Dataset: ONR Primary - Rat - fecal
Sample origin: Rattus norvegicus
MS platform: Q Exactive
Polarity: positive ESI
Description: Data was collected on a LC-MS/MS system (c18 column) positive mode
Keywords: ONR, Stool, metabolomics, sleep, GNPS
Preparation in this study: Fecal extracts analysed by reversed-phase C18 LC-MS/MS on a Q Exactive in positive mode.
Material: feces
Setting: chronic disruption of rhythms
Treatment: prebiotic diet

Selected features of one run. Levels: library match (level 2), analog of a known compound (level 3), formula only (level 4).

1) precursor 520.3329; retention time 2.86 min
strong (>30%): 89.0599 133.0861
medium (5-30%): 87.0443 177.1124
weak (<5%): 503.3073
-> [M+NH4]+ of undecaethylene glycol (C22H46O12); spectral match. OCCOCCOCCOCCOCCOCCOCCOCCOCCOCCOCCO.
Peaks: 87.0443 C4H7O2+; 89.0599 C4H9O2+ (*CCOCCO); 133.0861 C6H13O3+ (*CCOCCOCCO); 177.1124 C8H17O4+ (*CCOCCOCCOCCO); 503.3073 C22H47O12+ (NH3 lost)

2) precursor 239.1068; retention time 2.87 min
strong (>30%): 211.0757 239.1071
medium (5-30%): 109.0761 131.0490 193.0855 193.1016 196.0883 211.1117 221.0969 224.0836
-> The ion is C16H15O2+. Confidence 1.00.
Peaks: 131.0490 C9H7O+ (C7H8O lost); 193.1016 C15H13+ (CH2O2 lost); 196.0883 C14H12O+•; 211.0757 C14H11O2+ (C2H4 lost); 211.1117 C15H15O+ (CO lost); 221.0969 C16H13O+ (H2O lost); 224.0836 C15H12O2+•; 239.1071 C16H15O2+ (precursor)

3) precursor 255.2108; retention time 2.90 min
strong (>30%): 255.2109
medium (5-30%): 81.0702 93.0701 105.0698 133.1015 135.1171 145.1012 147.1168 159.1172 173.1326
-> The ion is C19H27+. Confidence 1.00.
Peaks: 81.0702 C6H9+ (C13H18 lost); 93.0701 C7H9+ (C12H18 lost); 105.0698 C8H9+ (C11H18 lost); 133.1015 C10H13+ (C9H14 lost); 135.1171 C10H15+ (C9H12 lost); 145.1012 C11H13+ (C8H14 lost); 147.1168 C11H15+ (C8H12 lost); 159.1172 C12H15+ (C7H12 lost); 173.1326 C13H17+ (C6H10 lost); 255.2109 C19H27+ (precursor)

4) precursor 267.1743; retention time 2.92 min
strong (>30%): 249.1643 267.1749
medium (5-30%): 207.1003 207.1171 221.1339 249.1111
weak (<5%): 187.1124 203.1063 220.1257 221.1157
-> The ion is C19H23O+. Confidence 0.99.
Peaks: 187.1124 C13H15O+ (C6H8 lost); 207.1171 C16H15+ (C3H8O lost); 220.1257 C17H16+•; 249.1643 C19H21+ (H2O lost); 267.1749 C19H23O+ (precursor)

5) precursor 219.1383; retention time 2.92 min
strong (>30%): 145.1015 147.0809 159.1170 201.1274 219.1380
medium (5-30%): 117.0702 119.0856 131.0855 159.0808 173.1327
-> The ion is C14H19O2+. Confidence 1.00.
Peaks: 117.0702 C9H9+ (C5H10O2 lost); 119.0856 C9H11+ (C5H8O2 lost); 131.0855 C10H11+ (C4H8O2 lost); 145.1015 C11H13+ (C3H6O2 lost); 147.0809 C10H11O+ (C4H8O lost); 159.0808 C11H11O+ (C3H8O lost); 159.1170 C12H15+ (C2H4O2 lost); 173.1327 C13H17+ (CH2O2 lost); 201.1274 C14H17O+ (H2O lost); 219.1380 C14H19O2+ (precursor)

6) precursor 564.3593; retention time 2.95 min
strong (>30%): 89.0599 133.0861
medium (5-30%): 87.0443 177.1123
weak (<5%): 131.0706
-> C24H50O13, seen as [M+NH4]+. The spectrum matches dodecaethylene glycol, OCCOCCOCCOCCOCCOCCOCCOCCOCCOCCOCCOCCO (MSI level 2).
Peaks: 87.0443 C4H7O2+; 89.0599 C4H9O2+ (*CCOCCO); 131.0706 C6H11O3+; 133.0861 C6H13O3+ (*CCOCCOCCO); 177.1123 C8H17O4+ (*CCOCCOCCOCCO)

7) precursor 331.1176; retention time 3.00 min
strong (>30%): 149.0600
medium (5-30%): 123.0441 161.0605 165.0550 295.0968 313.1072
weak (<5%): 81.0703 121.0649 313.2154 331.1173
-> Ion C18H19O6+, likely [M+H]+ of C18H18O6; structure open. Confidence 0.98.
Possible structures for C18H18O6 [M+H]+ (probability): 3,4-bis[(3,4-dihydroxyphenyl)methyl]oxolan-2-one, O=C1OCC(Cc2ccc(O)c(O)c2)C1Cc1ccc(O)c(O)c1 (13%); O=C1OCC(Cc2cc(O)cc(O)c2)C1Cc1cc(O)cc(O)c1 (in silico) (6%); something else (81%)
Peaks: 121.0649 C8H9O+; 123.0441 C7H7O2+; 149.0600 C9H9O2+ (C9H10O4 lost); 161.0605 C10H9O2+ (C8H10O4 lost); 165.0550 C9H9O3+ (C9H10O3 lost); 295.0968 C18H15O4+ (2 H2O lost); 313.1072 C18H17O5+ (H2O lost); 331.1173 C18H19O6+ (precursor)

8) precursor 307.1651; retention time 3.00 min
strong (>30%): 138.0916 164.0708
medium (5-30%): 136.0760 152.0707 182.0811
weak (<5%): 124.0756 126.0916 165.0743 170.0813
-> The ion is C16H23N2O4+. Confidence 0.99.
Peaks: 126.0916 C7H12NO+ (C9H11NO3 lost); 136.0760 C8H10NO+ (C8H13NO3 lost); 138.0916 C8H12NO+ (C8H11NO3 lost); 152.0707 C8H10NO2+ (C8H13NO2 lost); 164.0708 C9H10NO2+ (C7H13NO2 lost); 182.0811 C9H12NO3+ (C7H11NO lost)

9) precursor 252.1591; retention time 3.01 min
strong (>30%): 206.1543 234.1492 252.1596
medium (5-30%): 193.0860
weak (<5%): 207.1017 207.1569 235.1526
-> Ion C14H22NO3+, likely [M+H]+ of C14H21NO3; structure open. Confidence 0.91.
Possible structures for C14H21NO3 [M+H]+ (probability): CC(C)CC(NCCc1ccc(O)cc1)C(=O)O (10%); 8-(5-hydroxy-6-methyl-2-pyridinyl)octanoic acid, Cc1nc(CCCCCCCC(=O)O)ccc1O (6%); 2-[(2-hydroxy-2-phenylethyl)amino]-4-methylpentanoic acid, CC(C)CC(NCC(O)c1ccccc1)C(=O)O (5%); something else (79%)
Peaks: 193.0860 C11H13O3+ (C3H9N lost); 206.1543 C13H20NO+ (CH2O2 lost); 207.1017 C12H15O3+ (C2H7N lost); 234.1492 C14H20NO2+ (H2O lost); 252.1596 C14H22NO3+ (precursor)

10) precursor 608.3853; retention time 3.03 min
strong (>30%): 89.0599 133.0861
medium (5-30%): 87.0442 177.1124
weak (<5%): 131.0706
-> Level 3: C26H54O14 | [M+NH4]+ | HO-PEG13-OH or isomer | OCCOCCOCCOCCOCCOCCOCCOCCOCCOCCOCCOCCOCCO.
Peaks: 87.0442 C4H7O2+; 89.0599 C4H9O2+; 133.0861 C6H13O3+; 177.1124 C8H17O4+

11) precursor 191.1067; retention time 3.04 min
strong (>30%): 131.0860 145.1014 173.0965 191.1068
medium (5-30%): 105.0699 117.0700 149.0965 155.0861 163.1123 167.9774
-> The ion is C12H15O2+. Confidence 1.00.
Possible structures (probability): CCC=Cc1oc(O)c2c1CCC=C2 as [M+H]+ (9%); O=C1CC2CCC(=O)C2CC=CCCO1 as [M+H-H2O]+ (5%); O=C(O)CCCCCCC1=CC=CC1=O as [M+H-H2O]+ (in silico) (4%); something else (82%)
Peaks: 105.0699 C8H9+ (C4H6O2 lost); 117.0700 C9H9+ (C3H6O2 lost); 131.0860 C10H11+ (C2H4O2 lost); 145.1014 C11H13+ (CH2O2 lost); 149.0965 C10H13O+ (C2H2O lost); 155.0861 C12H11+ (2 H2O lost); 163.1123 C11H15O+ (CO lost); 173.0965 C12H13O+ (H2O lost); 191.1068 C12H15O2+ (precursor)

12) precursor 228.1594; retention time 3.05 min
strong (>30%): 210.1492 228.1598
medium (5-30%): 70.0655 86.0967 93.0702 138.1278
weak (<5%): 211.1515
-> The ion is C12H22NO3+. Confidence 0.99.
Peaks: 70.0655 C4H8N+ (C8H14O3 lost); 86.0967 C5H12N+ (C7H10O3 lost); 93.0702 C7H9+ (C5H13NO3 lost); 138.1278 C9H16N+ (C3H6O3 lost); 210.1492 C12H20NO2+ (H2O lost); 228.1598 C12H22NO3+ (precursor)

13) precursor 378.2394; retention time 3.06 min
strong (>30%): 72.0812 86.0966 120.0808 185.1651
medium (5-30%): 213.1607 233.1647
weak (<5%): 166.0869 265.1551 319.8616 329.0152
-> Ion C20H32N3O4+, likely [M+H]+ of C20H31N3O4; structure open. Confidence 0.99.
Possible structures for C20H31N3O4 [M+H]+ (probability): Ile-Val-Phe, CCC(C)C(N)C(=O)NC(C(=O)NC(Cc1ccccc1)C(=O)O)C(C)C (44%); Leu-Val-Phe, CC(C)CC(N)C(=O)NC(C(=O)NC(Cc1ccccc1)C(=O)O)C(C)C (4%); Val-Ile-Phe, CCC(C)C(NC(=O)C(N)C(C)C)C(=O)NC(Cc1ccccc1)C(=O)O (3%); something else (49%)
Peaks: 72.0812 C4H10N+; 86.0966 C5H12N+; 120.0808 C8H10N+; 166.0869 C9H12NO2+; 185.1651 C10H21N2O+ (C10H11NO3 lost); 213.1607 C11H21N2O2+ (C9H11NO2 lost); 233.1647 C14H21N2O+ (C6H11NO3 lost)

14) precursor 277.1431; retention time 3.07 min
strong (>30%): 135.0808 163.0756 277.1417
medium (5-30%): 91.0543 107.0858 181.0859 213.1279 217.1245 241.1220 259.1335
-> The ion is C16H21O4+. Confidence 1.00.
Peaks: 91.0543 C7H7+ (C9H14O4 lost); 107.0858 C8H11+ (C8H10O4 lost); 135.0808 C9H11O+ (C7H10O3 lost); 163.0756 C10H11O2+ (C6H10O2 lost); 181.0859 C10H13O3+ (C6H8O lost); 213.1279 C15H17O+ (CH2O2 + H2O lost); 241.1220 C16H17O2+ (2 H2O lost); 259.1335 C16H19O3+ (H2O lost); 277.1417 C16H21O4+ (precursor)

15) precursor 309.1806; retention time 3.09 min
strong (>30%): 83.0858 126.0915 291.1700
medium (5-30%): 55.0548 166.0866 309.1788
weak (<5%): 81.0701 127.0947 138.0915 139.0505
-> Best ion formula, uncertain: C16H25N2O4+. Another ion of the same compound would help confirm this. Confidence 0.61.
Peaks: 55.0548 C4H7+; 83.0858 C6H11+; 126.0915 C7H12NO+ (C9H13NO3 lost); 166.0866 C9H12NO2+ (C7H13NO2 lost); 291.1700 C16H23N2O3+ (H2O lost); 309.1788 C16H25N2O4+ (precursor)

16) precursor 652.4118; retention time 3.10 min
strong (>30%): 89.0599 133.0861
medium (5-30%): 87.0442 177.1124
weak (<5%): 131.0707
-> C28H58O15, [M+NH4]+: HO-PEG14-OH or an isomer (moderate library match). OCCOCCOCCOCCOCCOCCOCCOCCOCCOCCOCCOCCOCCOCCO.
Peaks: 87.0442 C4H7O2+; 89.0599 C4H9O2+; 131.0707 C6H11O3+; 133.0861 C6H13O3+; 177.1124 C8H17O4+

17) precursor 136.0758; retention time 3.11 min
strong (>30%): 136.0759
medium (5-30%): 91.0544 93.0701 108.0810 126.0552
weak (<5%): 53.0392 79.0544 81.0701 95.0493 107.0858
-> The ion is C8H10NO+. Confidence 1.00.
Peaks: 53.0392 C4H5+ (C4H5NO lost); 79.0544 C6H7+ (C2H3NO lost); 81.0701 C6H9+ (C2HNO lost); 91.0544 C7H7+ (CH3NO lost); 93.0701 C7H9+ (HNCO lost); 95.0493 C6H7O+ (C2H3N lost); 108.0810 C7H10N+ (CO lost); 136.0759 C8H10NO+ (precursor)

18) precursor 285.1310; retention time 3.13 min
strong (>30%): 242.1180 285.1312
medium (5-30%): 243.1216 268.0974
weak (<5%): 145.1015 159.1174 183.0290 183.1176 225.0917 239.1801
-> Unassigned.

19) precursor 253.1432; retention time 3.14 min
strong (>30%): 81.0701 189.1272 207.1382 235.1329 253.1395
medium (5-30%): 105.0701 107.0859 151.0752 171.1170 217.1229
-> Not annotated.

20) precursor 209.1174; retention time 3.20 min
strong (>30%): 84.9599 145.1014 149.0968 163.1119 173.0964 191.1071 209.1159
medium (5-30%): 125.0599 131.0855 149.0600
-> The ion is C12H17O3+. Confidence 0.99.
Peaks: 125.0599 C7H9O2+ (C5H8O lost); 131.0855 C10H11+ (C2H6O3 lost); 145.1014 C11H13+ (CH2O2 + H2O lost); 149.0600 C9H9O2+ (C3H8O lost); 149.0968 C10H13O+ (C2H4O2 lost); 163.1119 C11H15O+ (CH2O2 lost); 173.0964 C12H13O+ (2 H2O lost); 191.1071 C12H15O2+ (H2O lost); 209.1159 C12H17O3+ (precursor)

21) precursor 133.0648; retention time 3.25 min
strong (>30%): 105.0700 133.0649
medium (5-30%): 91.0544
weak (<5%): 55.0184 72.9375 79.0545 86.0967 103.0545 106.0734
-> The ion is C9H9O+. Confidence 1.00.
Peaks: 79.0545 C6H7+ (C3H2O lost); 91.0544 C7H7+ (C2H2O lost); 103.0545 C8H7+ (CH2O lost); 105.0700 C8H9+ (CO lost); 133.0649 C9H9O+ (precursor)

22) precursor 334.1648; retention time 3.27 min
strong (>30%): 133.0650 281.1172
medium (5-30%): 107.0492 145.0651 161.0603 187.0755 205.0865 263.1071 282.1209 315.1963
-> Ion C18H24NO5+, likely [M+NH4]+ of C18H20O5; structure open. Confidence 0.96.
Peaks: 107.0492 C7H7O+; 133.0650 C9H9O+; 145.0651 C10H9O+ (C8H15NO4 lost); 161.0603 C10H9O2+ (C8H15NO3 lost); 187.0755 C12H11O2+ (C6H13NO3 lost); 205.0865 C12H13O3+ (C6H11NO2 lost); 263.1071 C18H15O2+ (H9NO3 lost); 281.1172 C18H17O3+ (2 H2O + NH3 lost)

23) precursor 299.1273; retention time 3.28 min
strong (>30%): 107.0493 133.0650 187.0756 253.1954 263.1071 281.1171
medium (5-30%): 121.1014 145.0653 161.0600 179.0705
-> [M+H]+ of C18H18O4. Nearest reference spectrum Enterolactone, O=C1OCC(Cc2cccc(O)c2)C1Cc1cccc(O)c1; the fit is partial, so an isomer is as likely.
Peaks: 107.0493 C7H7O+ (C11H12O3 lost); 133.0650 C9H9O+ (C9H10O3 lost); 145.0653 C10H9O+ (C8H10O3 lost); 161.0600 C10H9O2+ (C8H10O2 lost); 179.0705 C10H11O3+ (C8H8O lost); 187.0756 C12H11O2+ (C6H8O2 lost); 263.1071 C18H15O2+ (2 H2O lost); 281.1171 C18H17O3+ (H2O lost)

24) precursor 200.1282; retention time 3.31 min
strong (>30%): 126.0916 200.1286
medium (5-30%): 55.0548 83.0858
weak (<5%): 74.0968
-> The ion is C10H18NO3+. Confidence 1.00.
Peaks: 55.0548 C4H7+ (C6H11NO3 lost); 74.0968 C4H12N+ (C6H6O3 lost); 83.0858 C6H11+ (C4H7NO3 lost); 126.0916 C7H12NO+ (C3H6O2 lost); 200.1286 C10H18NO3+ (precursor)

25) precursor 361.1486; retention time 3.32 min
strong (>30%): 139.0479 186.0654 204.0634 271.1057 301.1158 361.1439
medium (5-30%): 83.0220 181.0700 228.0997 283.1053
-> Unknown.

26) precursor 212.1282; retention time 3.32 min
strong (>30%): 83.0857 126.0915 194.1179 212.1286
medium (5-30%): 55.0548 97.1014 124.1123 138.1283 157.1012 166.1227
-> The ion is C11H18NO3+. Confidence 1.00.
Peaks: 55.0548 C4H7+ (C7H11NO3 lost); 83.0857 C6H11+ (C5H7NO3 lost); 97.1014 C7H13+ (C4H5NO3 lost); 124.1123 C8H14N+ (C3H4O3 lost); 126.0915 C7H12NO+ (C4H6O2 lost); 138.1283 C9H16N+ (C2H2O3 lost); 166.1227 C10H16NO+ (CH2O2 lost); 194.1179 C11H16NO2+ (H2O lost); 212.1286 C11H18NO3+ (precursor)

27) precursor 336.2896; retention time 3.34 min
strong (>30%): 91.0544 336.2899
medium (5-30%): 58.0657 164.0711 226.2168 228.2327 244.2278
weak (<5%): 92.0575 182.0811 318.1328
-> Ion C21H38NO2+, likely [M]+ of C21H38NO2; structure open. Likely class: Benzene and substituted derivatives. Confidence 0.91.
Possible structures for C21H38NO2 [M]+ (probability): C[N+](C)(CCCCCCCCCCC(O)CO)Cc1ccccc1 (in silico) (18%); something else (82%)
Peaks: 58.0657 C3H8N+; 91.0544 C7H7+; 226.2168 C14H28NO+ (C7H10O lost); 228.2327 C14H30NO+ (C7H8O lost); 244.2278 C14H30NO2+ (C7H8 lost); 336.2899 C21H38NO2+ (precursor)

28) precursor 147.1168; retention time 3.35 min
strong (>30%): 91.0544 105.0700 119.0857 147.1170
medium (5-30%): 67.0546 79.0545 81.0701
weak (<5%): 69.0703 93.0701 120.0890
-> The ion is C11H15+. Confidence 1.00.
Peaks: 67.0546 C5H7+ (C6H8 lost); 69.0703 C5H9+ (C6H6 lost); 79.0545 C6H7+ (C5H8 lost); 81.0701 C6H9+ (C5H6 lost); 91.0544 C7H7+ (C4H8 lost); 93.0701 C7H9+ (C4H6 lost); 105.0700 C8H9+ (C3H6 lost); 119.0857 C9H11+ (C2H4 lost); 147.1170 C11H15+ (precursor)

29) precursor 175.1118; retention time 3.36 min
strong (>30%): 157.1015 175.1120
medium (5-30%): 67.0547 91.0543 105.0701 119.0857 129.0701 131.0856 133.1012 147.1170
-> The ion is C12H15O+. May be an in-source fragment. Confidence 1.00.
Peaks: 67.0547 C5H7+ (C7H8O lost); 91.0543 C7H7+ (C5H8O lost); 105.0701 C8H9+ (C4H6O lost); 119.0857 C9H11+ (C3H4O lost); 129.0701 C10H9+ (C2H6O lost); 131.0856 C10H11+ (C2H4O lost); 133.1012 C10H13+ (C2H2O lost); 147.1170 C11H15+ (CO lost); 157.1015 C12H13+ (H2O lost); 175.1120 C12H15O+ (precursor)

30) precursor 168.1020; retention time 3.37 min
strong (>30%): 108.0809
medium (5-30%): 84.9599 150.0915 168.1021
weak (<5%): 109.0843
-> The ion is C9H14NO2+. Confidence 1.00.
Peaks: 108.0809 C7H10N+ (C2H4O2 lost); 150.0915 C9H12NO+ (H2O lost); 168.1021 C9H14NO2+ (precursor)

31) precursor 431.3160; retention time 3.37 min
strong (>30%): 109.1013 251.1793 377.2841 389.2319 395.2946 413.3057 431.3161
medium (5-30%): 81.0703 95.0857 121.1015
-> The ion is C27H43O4+. Confidence 1.00.
Peaks: 81.0703 C6H9+; 95.0857 C7H11+; 109.1013 C8H13+; 121.1015 C9H13+; 377.2841 C27H37O+ (3 H2O lost); 395.2946 C27H39O2+ (2 H2O lost); 413.3057 C27H41O3+ (H2O lost); 431.3161 C27H43O4+ (precursor)

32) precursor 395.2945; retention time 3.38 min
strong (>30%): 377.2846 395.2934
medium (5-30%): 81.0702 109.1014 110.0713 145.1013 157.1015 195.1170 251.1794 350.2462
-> The ion is C27H39O2+. Confidence 0.99.
Peaks: 81.0702 C6H9+; 109.1014 C8H13+; 145.1013 C11H13+; 157.1015 C12H13+; 195.1170 C15H15+; 251.1794 C19H23+ (C8H16O2 lost); 377.2846 C27H37O+ (H2O lost); 395.2934 C27H39O2+ (precursor)

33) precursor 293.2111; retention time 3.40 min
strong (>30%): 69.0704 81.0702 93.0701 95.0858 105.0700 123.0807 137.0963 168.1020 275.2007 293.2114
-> The ion is C18H29O3+. Confidence 0.99.
Peaks: 69.0704 C5H9+; 81.0702 C6H9+; 93.0701 C7H9+; 95.0858 C7H11+ (C11H18O3 lost); 105.0700 C8H9+ (C10H20O3 lost); 123.0807 C8H11O+ (C10H18O2 lost); 137.0963 C9H13O+ (C9H16O2 lost); 275.2007 C18H27O2+ (H2O lost); 293.2114 C18H29O3+ (precursor)

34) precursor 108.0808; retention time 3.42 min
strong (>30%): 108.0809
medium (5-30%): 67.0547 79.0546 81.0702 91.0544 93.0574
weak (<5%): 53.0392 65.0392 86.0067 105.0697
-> The ion is C7H10N+. Confidence 1.00.
Peaks: 53.0392 C4H5+ (C3H5N lost); 65.0392 C5H5+ (C2H5N lost); 67.0547 C5H7+ (C2H3N lost); 79.0546 C6H7+ (CH3N lost); 81.0702 C6H9+ (HCN lost); 91.0544 C7H7+ (NH3 lost); 93.0574 C6H7N+•; 108.0809 C7H10N+ (precursor)

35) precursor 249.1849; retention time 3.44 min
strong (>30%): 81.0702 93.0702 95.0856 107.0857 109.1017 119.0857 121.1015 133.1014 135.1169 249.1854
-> The ion is C16H25O2+. Confidence 1.00.
Peaks: 81.0702 C6H9+ (C10H16O2 lost); 93.0702 C7H9+ (C9H16O2 lost); 95.0856 C7H11+ (C9H14O2 lost); 107.0857 C8H11+ (C8H14O2 lost); 109.1017 C8H13+ (C8H12O2 lost); 119.0857 C9H11+ (C7H14O2 lost); 121.1015 C9H13+ (C7H12O2 lost); 133.1014 C10H13+ (C6H12O2 lost); 135.1169 C10H15+ (C6H10O2 lost); 249.1854 C16H25O2+ (precursor)

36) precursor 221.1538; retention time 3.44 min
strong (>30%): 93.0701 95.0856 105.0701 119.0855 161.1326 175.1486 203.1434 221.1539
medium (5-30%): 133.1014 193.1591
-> The ion is C14H21O2+. Confidence 1.00.
Peaks: 93.0701 C7H9+ (C7H12O2 lost); 95.0856 C7H11+ (C7H10O2 lost); 105.0701 C8H9+ (C6H12O2 lost); 119.0855 C9H11+ (C5H10O2 lost); 133.1014 C10H13+ (C4H8O2 lost); 161.1326 C12H17+ (C2H4O2 lost); 175.1486 C13H19+ (CH2O2 lost); 193.1591 C13H21O+ (CO lost); 203.1434 C14H19O+ (H2O lost); 221.1539 C14H21O2+ (precursor)

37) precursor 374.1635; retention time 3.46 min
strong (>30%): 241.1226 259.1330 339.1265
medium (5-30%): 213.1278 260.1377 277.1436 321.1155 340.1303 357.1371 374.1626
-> The ion is C17H28NO6S+. Confidence 0.98.
Peaks: 213.1278 C15H17O+ (C2H11NO5S lost); 241.1226 C16H17O2+ (CH11NO4S lost); 259.1330 C16H19O3+ (CH9NO3S lost); 277.1436 C16H21O4+ (CH7NO2S lost); 321.1155 C17H21O4S+ (2 H2O + NH3 lost); 339.1265 C17H23O5S+ (H2O + NH3 lost); 357.1371 C17H25O6S+ (NH3 lost); 374.1626 C17H28NO6S+ (precursor)

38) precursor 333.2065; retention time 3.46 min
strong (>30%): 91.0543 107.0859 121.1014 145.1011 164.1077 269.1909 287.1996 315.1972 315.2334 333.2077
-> The ion is C20H29O4+. Confidence 1.00.
Peaks: 91.0543 C7H7+; 107.0859 C8H11+; 121.1014 C9H13+; 145.1011 C11H13+ (C9H16O4 lost); 269.1909 C19H25O+ (CH2O2 + H2O lost); 333.2077 C20H29O4+ (precursor)
